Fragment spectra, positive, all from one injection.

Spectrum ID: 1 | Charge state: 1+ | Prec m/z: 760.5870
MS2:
184.073[999] "C5H15NO4P+"; 185.074[194]; 183.923[112]; 397.378[100]; 124.997[99];
122.934[97]; 328.224[97] "C14H35NO5P+"; 476.022[86]; 557.843[85]; 520.303[83] "C25H47NO8P+";
237.114[80] "C13H17O4+"; 327.116[79]; 760.593[79] "C42H83NO8P+ (precursor)"; 85.099[77]; 288.014[77];
675.991[77]; 670.648[76]; 746.440[76]
Result: Fragments are those of a phosphatidylcholine. Mass fits PC 34:1, C42H82NO8P, as [M+H]+. Eluted at 6.0 min.

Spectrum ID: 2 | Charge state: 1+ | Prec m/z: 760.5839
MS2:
184.073[999] "C5H15NO4P+"; 760.577[145] "C42H83NO8P+ (precursor)"; 178.906[87]; 284.090[84]; 186.982[82];
633.074[66]; 645.039[65]; 213.973[63]; 367.326[63]; 104.106[62] "C5H14NO+";
630.072[62]; 300.176[61] "C22H22N+"; 342.887[61]; 505.246[60]; 662.820[60];
396.966[59]; 685.930[59]; 757.259[59]
Result: PC 34:1, C42H82NO8P, [M+H]+; phosphatidylcholine by its class-specific fragments. Sum composition; the individual chains are not resolved. Eluted at 6.3 min.

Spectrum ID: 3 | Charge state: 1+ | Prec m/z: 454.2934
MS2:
313.273[999] "C19H37O3+"; 314.279[217]; 103.074[176]; 257.249[173] "C16H33O2+"; 334.107[103];
117.093[102]; 83.024[95]; 98.987[93]; 111.119[93]; 112.998[93];
159.029[93]; 263.133[93]; 282.281[93]; 124.995[90]; 123.115[89];
95.096[87]; 124.023[84]; 349.033[83]
Result: LPE 16:0, C21H44NO7P, [M+H]+; lysophosphatidylethanolamine by its class-specific fragments. Eluted at 6.7 min.

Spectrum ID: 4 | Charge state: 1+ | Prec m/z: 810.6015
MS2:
184.072[999] "C5H15NO4P+"; 627.537[174]; 341.303[162] "C21H41O3+"; 175.129[126]; 629.574[120];
374.331[118]; 186.084[116]; 395.317[114] "C24H43O4+"; 505.296[109]; 751.146[109];
495.234[107]; 629.120[107]; 678.268[105]; 808.591[105]; 185.075[101];
509.321[101] "C25H50O8P+"; 67.992[99]; 209.041[99]
Result: Level 3: PC 38:4 | C46H84NO8P | [M+H]+. Eluted at 7.4 min.

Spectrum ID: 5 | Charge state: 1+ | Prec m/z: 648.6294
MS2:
264.268[999] "C18H34N+"; 265.269[425]; 282.277[319]; 252.267[233]; 283.283[171];
612.612[127]; 157.121[115]; 645.490[115]; 247.242[113] "C18H31+"; 630.626[92];
377.118[85]; 95.090[80]; 309.821[80]; 645.626[79]; 217.143[78];
282.319[78]; 630.697[74]; 216.923[73]
Result: Level 3: Cer 18:1;O2/24:1 | C42H81NO3 | [M+H]+. Eluted at 10.2 min.

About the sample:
Organism: Mus musculus
Acquired on: maXis
Genotype: germ free
Health: healthy
Extract: ethanol-water (9:1)
Method: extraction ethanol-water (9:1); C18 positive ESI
Sex: female
Data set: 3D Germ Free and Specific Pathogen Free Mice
